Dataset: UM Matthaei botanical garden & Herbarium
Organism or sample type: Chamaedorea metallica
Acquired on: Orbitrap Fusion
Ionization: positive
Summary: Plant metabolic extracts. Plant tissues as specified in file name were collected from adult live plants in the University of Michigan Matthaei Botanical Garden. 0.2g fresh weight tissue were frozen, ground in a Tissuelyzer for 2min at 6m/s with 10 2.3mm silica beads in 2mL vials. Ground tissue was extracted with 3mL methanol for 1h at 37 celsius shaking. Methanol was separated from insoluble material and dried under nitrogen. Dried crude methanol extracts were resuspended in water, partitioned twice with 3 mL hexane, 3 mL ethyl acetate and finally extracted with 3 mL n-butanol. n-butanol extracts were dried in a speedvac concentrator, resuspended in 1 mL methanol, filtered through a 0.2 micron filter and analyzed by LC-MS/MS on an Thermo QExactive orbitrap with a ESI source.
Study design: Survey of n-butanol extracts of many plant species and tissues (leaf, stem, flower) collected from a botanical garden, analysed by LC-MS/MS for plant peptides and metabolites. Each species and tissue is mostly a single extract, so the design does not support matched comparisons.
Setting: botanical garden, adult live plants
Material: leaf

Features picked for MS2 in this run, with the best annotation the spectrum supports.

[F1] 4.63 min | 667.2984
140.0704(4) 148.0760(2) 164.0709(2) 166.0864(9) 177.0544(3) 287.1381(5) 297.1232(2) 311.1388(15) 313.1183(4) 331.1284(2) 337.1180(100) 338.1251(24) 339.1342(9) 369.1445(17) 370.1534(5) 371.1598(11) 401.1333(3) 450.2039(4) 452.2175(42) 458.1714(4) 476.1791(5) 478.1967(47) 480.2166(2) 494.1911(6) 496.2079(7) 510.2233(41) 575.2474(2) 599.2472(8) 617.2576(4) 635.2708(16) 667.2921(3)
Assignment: Ion C34H43N4O10+, likely [M+H]+ of C34H42N4O10; structure open.
Peak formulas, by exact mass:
- 667.2921 = C34H43N4O10+ precursor
- 635.2708 = C33H39N4O9+ (CH4O lost)
- 510.2233 = C27H32N3O7+ (C7H11NO3 lost)
- 496.2079 = C26H30N3O7+ (C8H13NO3 lost)
- 478.1967 = C26H28N3O6+ (C8H15NO4 lost)
- 458.1714 = C26H24N3O5+
- 452.2175 = C25H30N3O5+
- 450.2039 = C25H28N3O5+
- 371.1598 = C20H23N2O5+
- 369.1445 = C20H21N2O5+
- 339.1342 = C19H19N2O4+
- 338.1251 = C16H20NO7+
- 337.1180 = C19H17N2O4+
- 311.1388 = C18H19N2O3+
- 287.1381 = C16H19N2O3+
- 166.0864 = C9H12NO2+
Structure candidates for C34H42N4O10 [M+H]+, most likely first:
- COC(=O)C1C(=O)c2c([nH]c(CC3NC(=O)C(C)=C3CCO)c2C)C1c1[nH]c(CC2NC(=O)C(C(O)CO)=C2C)c(C)c1CCC(=O)O (in silico) (0.16)
- not listed (0.84)

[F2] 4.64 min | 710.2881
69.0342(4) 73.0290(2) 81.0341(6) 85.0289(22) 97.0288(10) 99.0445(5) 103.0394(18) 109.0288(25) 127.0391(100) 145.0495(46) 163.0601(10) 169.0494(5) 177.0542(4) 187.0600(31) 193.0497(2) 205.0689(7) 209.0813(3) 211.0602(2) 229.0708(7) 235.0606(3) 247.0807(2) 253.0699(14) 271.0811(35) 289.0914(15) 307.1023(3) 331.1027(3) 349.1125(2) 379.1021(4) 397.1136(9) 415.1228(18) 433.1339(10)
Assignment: Ion C30H48NO18+, likely [M+NH4]+ of C30H44O18; structure open.
Peak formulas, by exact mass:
- 433.1339 = C18H25O12+
- 415.1228 = C18H23O11+
- 397.1136 = C18H21O10+
- 379.1021 = C18H19O9+
- 289.0914 = C12H17O8+
- 271.0811 = C12H15O7+
- 253.0699 = C12H13O6+
- 229.0708 = C10H13O6+
- 187.0600 = C8H11O5+
- 169.0494 = C8H9O4+
- 163.0601 = C6H11O5+
- 145.0495 = C6H9O4+
- 109.0288 = C6H5O2+
- 103.0394 = C4H7O3+
- 99.0445 = C5H7O2+
- 97.0288 = C5H5O2+
- 85.0289 = C4H5O2+
- 81.0341 = C5H5O+

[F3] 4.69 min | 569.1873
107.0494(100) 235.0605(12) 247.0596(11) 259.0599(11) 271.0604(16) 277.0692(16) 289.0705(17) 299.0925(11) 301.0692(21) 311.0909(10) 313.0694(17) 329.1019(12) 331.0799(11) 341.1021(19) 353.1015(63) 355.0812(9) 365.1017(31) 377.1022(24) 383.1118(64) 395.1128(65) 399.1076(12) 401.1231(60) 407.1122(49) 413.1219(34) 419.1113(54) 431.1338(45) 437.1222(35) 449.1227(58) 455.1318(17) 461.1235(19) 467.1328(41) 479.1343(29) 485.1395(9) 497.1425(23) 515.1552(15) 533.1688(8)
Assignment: Ion C26H33O14+, likely [M+H]+ of C26H32O14; structure open.
Peak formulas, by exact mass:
- 533.1688 = C26H29O12+ (2 H2O lost)
- 515.1552 = C26H27O11+ (3 H2O lost)
- 497.1425 = C26H25O10+ (H8O4 lost)
- 479.1343 = C26H23O9+ (H10O5 lost)
- 467.1328 = C25H23O9+ (CH10O5 lost)
- 449.1227 = C25H21O8+ (CH12O6 lost)
- 437.1222 = C24H21O8+ (C2H12O6 lost)
- 431.1338 = C22H23O9+ (C4H10O5 lost)
- 419.1113 = C24H19O7+ (C2H14O7 lost)
- 407.1122 = C23H19O7+ (C3H14O7 lost)
- 401.1231 = C21H21O8+ (C5H12O6 lost)
- 341.1021 = C19H17O6+
- 329.1019 = C18H17O6+
- 311.0909 = C18H15O5+
- 299.0925 = C17H15O5+
- 289.0705 = C15H13O6+
- 271.0604 = C15H11O5+
- 259.0599 = C14H11O5+
- 247.0596 = C13H11O5+
- 235.0605 = C12H11O5+
- 107.0494 = C7H7O+

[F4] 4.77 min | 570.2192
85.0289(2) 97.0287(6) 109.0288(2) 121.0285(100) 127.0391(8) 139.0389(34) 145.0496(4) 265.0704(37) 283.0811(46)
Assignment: Ion C26H36NO13+, likely [M+NH4]+ of C26H32O13; structure open.
Peak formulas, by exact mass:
- 283.0811 = C13H15O7+
- 265.0704 = C13H13O6+
- 139.0389 = C7H7O3+
- 121.0285 = C7H5O2+
- 97.0287 = C5H5O2+
Structure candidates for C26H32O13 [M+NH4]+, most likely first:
- O=C(OCC1OC(OC2C(O)C(CO)OC(OCc3ccccc3)C2O)C(O)C(O)C1O)c1ccc(O)cc1 (0.06)
- O=C(OCC1OC(OC2C(CO)OC(OCc3ccccc3)C(O)C2O)C(O)C(O)C1O)c1ccc(O)cc1 (0.04)
- not listed (0.90)

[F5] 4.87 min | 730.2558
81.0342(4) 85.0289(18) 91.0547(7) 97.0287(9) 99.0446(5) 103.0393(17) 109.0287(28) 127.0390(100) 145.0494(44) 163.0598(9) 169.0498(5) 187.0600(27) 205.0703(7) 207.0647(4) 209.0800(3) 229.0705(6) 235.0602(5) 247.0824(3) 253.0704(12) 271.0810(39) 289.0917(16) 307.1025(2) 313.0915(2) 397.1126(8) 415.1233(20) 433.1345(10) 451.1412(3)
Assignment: Ion C32H44NO18+, likely [M+NH4]+ of C32H40O18; structure open.
Peak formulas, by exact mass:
- 433.1345 = C18H25O12+
- 415.1233 = C18H23O11+
- 397.1126 = C18H21O10+
- 289.0917 = C12H17O8+
- 271.0810 = C12H15O7+
- 253.0704 = C12H13O6+
- 235.0602 = C12H11O5+
- 229.0705 = C10H13O6+
- 205.0703 = C8H13O6+
- 187.0600 = C8H11O5+
- 169.0498 = C8H9O4+
- 163.0598 = C6H11O5+
- 145.0494 = C6H9O4+
- 109.0287 = C6H5O2+
- 103.0393 = C4H7O3+
- 99.0446 = C5H7O2+
- 97.0287 = C5H5O2+
- 91.0547 = C7H7+
- 85.0289 = C4H5O2+
- 81.0342 = C5H5O+

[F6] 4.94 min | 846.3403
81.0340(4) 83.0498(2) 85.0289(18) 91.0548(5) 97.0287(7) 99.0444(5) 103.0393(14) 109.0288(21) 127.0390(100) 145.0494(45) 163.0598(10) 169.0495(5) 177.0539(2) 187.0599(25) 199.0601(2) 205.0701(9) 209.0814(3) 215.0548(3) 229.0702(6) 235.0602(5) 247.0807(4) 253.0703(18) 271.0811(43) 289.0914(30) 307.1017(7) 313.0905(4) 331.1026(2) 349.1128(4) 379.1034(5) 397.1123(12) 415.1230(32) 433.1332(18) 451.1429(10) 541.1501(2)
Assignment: Ion C38H56NO20+, likely [M+NH4]+ of C38H52O20; structure open.
Peak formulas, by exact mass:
- 451.1429 = C28H21NO5+•
- 433.1332 = C18H25O12+
- 415.1230 = C18H23O11+
- 397.1123 = C18H21O10+
- 379.1034 = C18H19O9+
- 307.1017 = C12H19O9+
- 289.0914 = C12H17O8+
- 271.0811 = C12H15O7+
- 253.0703 = C12H13O6+
- 235.0602 = C12H11O5+
- 229.0702 = C10H13O6+
- 205.0701 = C8H13O6+
- 187.0599 = C8H11O5+
- 169.0495 = C8H9O4+
- 163.0598 = C6H11O5+
- 145.0494 = C6H9O4+
- 109.0288 = C6H5O2+
- 103.0393 = C4H7O3+
- 99.0444 = C5H7O2+
- 97.0287 = C5H5O2+
- 91.0548 = C7H7+
- 85.0289 = C4H5O2+
- 81.0340 = C5H5O+

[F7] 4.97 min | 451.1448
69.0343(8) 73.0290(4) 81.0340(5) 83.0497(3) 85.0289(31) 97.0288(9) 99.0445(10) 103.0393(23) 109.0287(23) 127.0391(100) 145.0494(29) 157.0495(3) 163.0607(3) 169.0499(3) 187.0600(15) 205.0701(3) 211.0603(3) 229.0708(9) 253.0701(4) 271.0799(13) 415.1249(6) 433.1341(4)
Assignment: The ion is C18H27O13+.
Peak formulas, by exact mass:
- 415.1249 = C18H23O11+ (2 H2O lost)
- 229.0708 = C10H13O6+
- 187.0600 = C8H11O5+
- 145.0494 = C6H9O4+
- 109.0287 = C6H5O2+
- 103.0393 = C4H7O3+
- 99.0445 = C5H7O2+
- 97.0288 = C5H5O2+
- 85.0289 = C4H5O2+
- 81.0340 = C5H5O+
- 69.0343 = C4H5O+

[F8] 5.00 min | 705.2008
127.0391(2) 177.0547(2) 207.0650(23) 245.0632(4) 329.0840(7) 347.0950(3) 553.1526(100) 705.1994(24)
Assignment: Ion C31H38NaO17+, likely [M+Na]+ of C31H38O17; structure open.
Peak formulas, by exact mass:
- 705.1994 = C31H38NaO17+ precursor
- 553.1526 = C23H30NaO14+ (C8H8O3 lost)
- 329.0840 = C12H18NaO9+
- 207.0650 = C11H11O4+

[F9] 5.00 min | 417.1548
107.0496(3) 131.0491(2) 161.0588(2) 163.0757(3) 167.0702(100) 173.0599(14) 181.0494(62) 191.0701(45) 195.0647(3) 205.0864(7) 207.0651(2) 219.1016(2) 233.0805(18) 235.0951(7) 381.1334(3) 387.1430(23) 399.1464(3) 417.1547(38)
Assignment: The ion is C22H25O8+. Likely class: Furanoid lignans.
Peak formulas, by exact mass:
- 417.1547 = C22H25O8+ precursor
- 387.1430 = C21H23O7+ (CH2O lost)
- 233.0805 = C13H13O4+ (C9H12O4 lost)
- 205.0864 = C12H13O3+
- 191.0701 = C11H11O3+
- 181.0494 = C9H9O4+
- 173.0599 = C11H9O2+
- 167.0702 = C9H11O3+

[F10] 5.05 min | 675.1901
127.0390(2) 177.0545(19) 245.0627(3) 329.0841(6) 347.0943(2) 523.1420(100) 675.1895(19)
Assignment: Ion C30H36NaO16+, likely [M+Na]+ of C30H36O16; structure open.
Peak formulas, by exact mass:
- 675.1895 = C30H36NaO16+ precursor
- 523.1420 = C22H28NaO13+ (C8H8O3 lost)
- 329.0841 = C12H18NaO9+
- 177.0545 = C10H9O3+

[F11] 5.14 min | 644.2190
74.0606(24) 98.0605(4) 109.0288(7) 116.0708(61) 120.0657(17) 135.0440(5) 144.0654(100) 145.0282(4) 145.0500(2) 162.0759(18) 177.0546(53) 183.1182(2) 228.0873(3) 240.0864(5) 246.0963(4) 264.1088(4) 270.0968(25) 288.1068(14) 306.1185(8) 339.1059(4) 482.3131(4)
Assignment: Best ion formula, uncertain: C28H38NO16+.
Peak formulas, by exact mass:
- 306.1185 = C12H20NO8+
- 288.1068 = C12H18NO7+
- 270.0968 = C12H16NO6+
- 240.0864 = C11H14NO5+
- 177.0546 = C10H9O3+
- 162.0759 = C6H12NO4+
- 145.0282 = C9H5O2+
- 144.0654 = C6H10NO3+
- 135.0440 = C8H7O2+
- 120.0657 = C4H10NO3+
- 116.0708 = C5H10NO2+
- 109.0288 = C6H5O2+
- 98.0605 = C5H8NO+
- 74.0606 = C3H8NO+

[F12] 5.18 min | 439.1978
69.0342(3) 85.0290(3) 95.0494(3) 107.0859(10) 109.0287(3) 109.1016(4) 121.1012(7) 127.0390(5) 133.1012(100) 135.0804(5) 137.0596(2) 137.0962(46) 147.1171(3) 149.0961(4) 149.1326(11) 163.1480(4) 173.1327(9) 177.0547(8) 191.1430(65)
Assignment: The ion is C22H31O9+.
Peak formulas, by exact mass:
- 191.1430 = C13H19O+
- 177.0547 = C10H9O3+
- 173.1327 = C13H17+
- 149.1326 = C11H17+
- 149.0961 = C10H13O+
- 137.0962 = C9H13O+
- 135.0804 = C9H11O+
- 133.1012 = C10H13+
- 121.1012 = C9H13+
- 109.1016 = C8H13+
- 107.0859 = C8H11+

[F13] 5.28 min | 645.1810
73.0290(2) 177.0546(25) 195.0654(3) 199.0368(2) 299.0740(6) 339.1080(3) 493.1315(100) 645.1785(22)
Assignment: Ion C29H34NaO15+, likely [M+Na]+ of C29H34O15; structure open.
Peak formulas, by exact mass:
- 645.1785 = C29H34NaO15+ precursor
- 493.1315 = C21H26NaO12+ (C8H8O3 lost)
- 299.0740 = C11H16NaO8+
- 177.0546 = C10H9O3+

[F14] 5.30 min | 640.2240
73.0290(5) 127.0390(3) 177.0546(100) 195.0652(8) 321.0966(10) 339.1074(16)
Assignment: Ion C29H38NO15+, likely [M+NH4]+ of C29H34O15; structure open.
Peak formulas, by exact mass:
- 339.1074 = C16H19O8+
- 321.0966 = C16H17O7+
- 195.0652 = C10H11O4+
- 177.0546 = C10H9O3+
- 73.0290 = C3H5O2+

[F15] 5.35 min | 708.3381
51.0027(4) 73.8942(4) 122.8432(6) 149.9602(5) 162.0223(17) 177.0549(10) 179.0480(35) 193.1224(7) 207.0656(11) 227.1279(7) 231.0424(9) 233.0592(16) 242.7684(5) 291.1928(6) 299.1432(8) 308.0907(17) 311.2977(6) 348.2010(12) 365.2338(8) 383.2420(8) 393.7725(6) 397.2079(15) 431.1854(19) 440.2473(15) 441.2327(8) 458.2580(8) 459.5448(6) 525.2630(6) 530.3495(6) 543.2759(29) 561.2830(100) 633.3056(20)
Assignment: Unassigned.

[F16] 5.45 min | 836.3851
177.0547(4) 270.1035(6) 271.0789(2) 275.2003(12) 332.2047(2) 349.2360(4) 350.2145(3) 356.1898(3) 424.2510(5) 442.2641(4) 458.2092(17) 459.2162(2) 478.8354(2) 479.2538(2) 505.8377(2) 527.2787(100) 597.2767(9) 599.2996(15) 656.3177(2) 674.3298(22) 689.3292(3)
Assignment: Not annotated.

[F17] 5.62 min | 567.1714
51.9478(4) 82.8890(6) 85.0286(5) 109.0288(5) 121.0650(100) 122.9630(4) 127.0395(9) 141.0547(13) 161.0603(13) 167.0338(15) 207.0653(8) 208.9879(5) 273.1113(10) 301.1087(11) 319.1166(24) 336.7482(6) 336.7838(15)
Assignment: Best ion formula, uncertain: C26H31O14+.
Peak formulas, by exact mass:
- 319.1166 = C17H19O6+
- 301.1087 = C17H17O5+
- 273.1113 = C16H17O4+
- 207.0653 = C11H11O4+
- 167.0338 = C8H7O4+
- 161.0603 = C10H9O2+
- 141.0547 = C7H9O3+
- 121.0650 = C8H9O+
- 109.0288 = C6H5O2+
- 85.0286 = C4H5O2+

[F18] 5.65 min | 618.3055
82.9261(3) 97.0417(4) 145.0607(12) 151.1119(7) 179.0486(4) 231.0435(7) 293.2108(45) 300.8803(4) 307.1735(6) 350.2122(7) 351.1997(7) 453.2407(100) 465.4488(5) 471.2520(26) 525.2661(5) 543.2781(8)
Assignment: No annotation.
